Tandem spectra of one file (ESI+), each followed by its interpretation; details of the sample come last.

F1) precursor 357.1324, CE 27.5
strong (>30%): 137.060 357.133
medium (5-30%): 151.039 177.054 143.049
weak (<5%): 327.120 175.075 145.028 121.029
The ion is C20H21O6+. Estimated probability 1.00.
Chance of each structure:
  Pluviatilol, COc1cc(C2OCC3C(c4ccc5c(c4)OCO5)OCC23)ccc1O as [M+H]+ 0.30
  6-hydroxypinoresinol, COc1cc(C2OCC3C2COC3(O)c2ccc(O)c(OC)c2)ccc1O as [M+H-H2O]+ 0.22
  4alpha-hydroxypinoresinol, COc1cc(C2OC(O)C3C(c4ccc(O)c(OC)c4)OCC23)ccc1O as [M+H-H2O]+ 0.08
  COc1cc(C2OCC3(OC3c3ccc(O)c(OC)c3)C2CO)ccc1O as [M+H-H2O]+ 0.05
  none of these 0.35
Peak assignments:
  m/z 357.133 C20H21O6+ (precursor)
  m/z 177.054 C10H9O3+
  m/z 151.039 C8H7O3+
  m/z 143.049 C10H7O+
  m/z 137.060 C8H9O2+

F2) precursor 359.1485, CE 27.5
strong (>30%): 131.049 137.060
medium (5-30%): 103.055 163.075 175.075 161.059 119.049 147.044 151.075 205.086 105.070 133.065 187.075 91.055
The ion is C20H23O6+. Estimated probability 1.00.
Peak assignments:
  m/z 205.086 C12H13O3+
  m/z 187.075 C12H11O2+
  m/z 175.075 C11H11O2+
  m/z 163.075 C10H11O2+
  m/z 161.059 C10H9O2+
  m/z 151.075 C9H11O2+
  m/z 147.044 C9H7O2+
  m/z 137.060 C8H9O2+
  m/z 133.065 C9H9O+
  m/z 131.049 C9H7O+
  m/z 119.049 C8H7O+
  m/z 105.070 C8H9+
  m/z 103.055 C8H7+
  m/z 91.055 C7H7+

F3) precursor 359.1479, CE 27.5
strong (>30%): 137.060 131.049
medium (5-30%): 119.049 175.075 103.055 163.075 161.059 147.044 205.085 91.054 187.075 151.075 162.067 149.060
The ion is C20H23O6+. Estimated probability 1.00.
Peak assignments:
  m/z 187.075 C12H11O2+
  m/z 175.075 C11H11O2+
  m/z 163.075 C10H11O2+
  m/z 162.067 C10H10O2+•
  m/z 161.059 C10H9O2+
  m/z 151.075 C9H11O2+
  m/z 149.060 C9H9O2+
  m/z 147.044 C9H7O2+
  m/z 137.060 C8H9O2+
  m/z 131.049 C9H7O+
  m/z 119.049 C8H7O+
  m/z 103.055 C8H7+
  m/z 91.054 C7H7+

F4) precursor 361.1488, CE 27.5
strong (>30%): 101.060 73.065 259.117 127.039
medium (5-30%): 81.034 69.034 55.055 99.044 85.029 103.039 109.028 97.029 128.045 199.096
The ion is C16H25O9+. Estimated probability 0.97.
Peak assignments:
  m/z 259.117 C12H19O6+
  m/z 199.096 C10H15O4+
  m/z 127.039 C6H7O3+
  m/z 109.028 C6H5O2+
  m/z 103.039 C4H7O3+
  m/z 101.060 C5H9O2+
  m/z 99.044 C5H7O2+
  m/z 97.029 C5H5O2+
  m/z 85.029 C4H5O2+
  m/z 81.034 C5H5O+
  m/z 73.065 C4H9O+
  m/z 69.034 C4H5O+
  m/z 55.055 C4H7+

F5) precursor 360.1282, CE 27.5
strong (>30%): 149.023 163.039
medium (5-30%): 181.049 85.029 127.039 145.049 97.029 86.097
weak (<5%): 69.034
The ion is C15H22NO9+. Likely class: Organooxygen compounds. Estimated probability 1.00.
Peak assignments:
  m/z 181.049 C9H9O4+
  m/z 163.039 C9H7O3+
  m/z 149.023 C8H5O3+
  m/z 145.049 C6H9O4+
  m/z 127.039 C6H7O3+
  m/z 97.029 C5H5O2+
  m/z 85.029 C4H5O2+

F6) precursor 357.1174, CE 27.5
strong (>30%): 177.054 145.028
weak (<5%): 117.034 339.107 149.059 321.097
Likely formula C16H20O9 ([M+H]+, ion C16H21O9+). Likely class: Cinnamic acids and derivatives. Estimated probability 0.99.
Chance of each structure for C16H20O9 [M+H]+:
  Feruloyl Hexoside, COc1cc(C=CC(=O)OC2OC(CO)C(O)C(O)C2O)ccc1O 0.20
  HY-N2723, COc1cc(C=CC(=O)OCC2OC(O)C(O)C(O)C2O)ccc1O 0.08
  none of these 0.72
Peak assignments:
  m/z 177.054 C10H9O3+
  m/z 145.028 C9H5O2+
  m/z 117.034 C8H5O+

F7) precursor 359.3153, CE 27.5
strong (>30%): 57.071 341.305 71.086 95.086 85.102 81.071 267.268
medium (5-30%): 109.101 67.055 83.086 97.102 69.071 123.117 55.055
[M+H]+ of MG 18:0, C21H42O4; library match, given at the level the spectrum supports.
Peak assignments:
  m/z 341.305 C21H41O3+
  m/z 267.268 C18H35O+
  m/z 123.117 C9H15+
  m/z 109.101 C8H13+
  m/z 97.102 C7H13+
  m/z 95.086 C7H11+
  m/z 85.102 C6H13+
  m/z 83.086 C6H11+
  m/z 81.071 C6H9+
  m/z 71.086 C5H11+
  m/z 69.071 C5H9+
  m/z 67.055 C5H7+
  m/z 57.071 C4H9+
  m/z 55.055 C4H7+

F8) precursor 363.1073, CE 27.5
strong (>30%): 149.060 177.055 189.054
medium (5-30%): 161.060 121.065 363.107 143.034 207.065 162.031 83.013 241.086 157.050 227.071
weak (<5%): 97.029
Tentative composition C18H19O8+. Estimated probability 0.53.
Peak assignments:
  m/z 363.107 C18H19O8+ (precursor)
  m/z 241.086 C15H13O3+
  m/z 227.071 C14H11O3+
  m/z 207.065 C11H11O4+
  m/z 189.054 C11H9O3+
  m/z 177.055 C10H9O3+
  m/z 162.031 C9H6O3+•
  m/z 161.060 C10H9O2+
  m/z 157.050 C7H9O4+
  m/z 149.060 C9H9O2+
  m/z 143.034 C6H7O4+
  m/z 121.065 C8H9O+
  m/z 97.029 C5H5O2+
  m/z 83.013 C4H3O2+

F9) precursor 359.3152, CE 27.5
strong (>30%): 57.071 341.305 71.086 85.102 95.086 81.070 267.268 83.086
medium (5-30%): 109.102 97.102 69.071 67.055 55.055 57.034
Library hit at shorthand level: MG 18:0 | C21H42O4 | [M+H]+.
Peak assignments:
  m/z 341.305 C21H41O3+
  m/z 267.268 C18H35O+
  m/z 109.102 C8H13+
  m/z 97.102 C7H13+
  m/z 95.086 C7H11+
  m/z 85.102 C6H13+
  m/z 83.086 C6H11+
  m/z 81.070 C6H9+
  m/z 71.086 C5H11+
  m/z 69.071 C5H9+
  m/z 67.055 C5H7+
  m/z 57.071 C4H9+
  m/z 57.034 C3H5O+
  m/z 55.055 C4H7+

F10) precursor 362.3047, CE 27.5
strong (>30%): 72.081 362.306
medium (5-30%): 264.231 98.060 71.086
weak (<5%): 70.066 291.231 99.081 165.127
The ion is C23H40NO2+. Likely class: Pyrrolidines. Estimated probability 0.99.
Peak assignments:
  m/z 362.306 C23H40NO2+ (precursor)
  m/z 264.231 C17H30NO+
  m/z 98.060 C5H8NO+
  m/z 72.081 C4H10N+
  m/z 71.086 C5H11+

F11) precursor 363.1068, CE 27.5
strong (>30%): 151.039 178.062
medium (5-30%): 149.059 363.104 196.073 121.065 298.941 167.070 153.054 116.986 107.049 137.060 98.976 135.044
Likely formula C18H18O8 ([M+H]+, ion C18H19O8+). Estimated probability 0.87.
Chance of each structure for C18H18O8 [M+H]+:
  COc1cc(C(=O)C(CO)Oc2ccc(C(=O)O)cc2OC)ccc1O (in silico) 0.18
  none of these 0.82
Peak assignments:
  m/z 363.104 C18H19O8+ (precursor)
  m/z 196.073 C10H12O4+•
  m/z 178.062 C10H10O3+•
  m/z 167.070 C9H11O3+
  m/z 153.054 C8H9O3+
  m/z 151.039 C8H7O3+
  m/z 149.059 C9H9O2+
  m/z 137.060 C8H9O2+
  m/z 135.044 C8H7O2+
  m/z 121.065 C8H9O+
  m/z 107.049 C7H7O+

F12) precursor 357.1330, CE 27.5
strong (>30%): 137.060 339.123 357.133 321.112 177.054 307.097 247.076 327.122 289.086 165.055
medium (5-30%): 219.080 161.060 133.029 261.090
The ion is C20H21O6+. Estimated probability 1.00.
Peak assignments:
  m/z 357.133 C20H21O6+ (precursor)
  m/z 339.123 C20H19O5+
  m/z 327.122 C19H19O5+
  m/z 321.112 C20H17O4+
  m/z 307.097 C19H15O4+
  m/z 289.086 C19H13O3+
  m/z 247.076 C17H11O2+
  m/z 219.080 C16H11O+
  m/z 177.054 C10H9O3+
  m/z 165.055 C9H9O3+
  m/z 161.060 C10H9O2+
  m/z 137.060 C8H9O2+
  m/z 133.029 C8H5O2+

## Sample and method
Study organism: Oryza sativa
Mass spectrometer: Q Exactive
Title: Reference metabolome of Oryza sativa, several tissues, redundant spectra removed
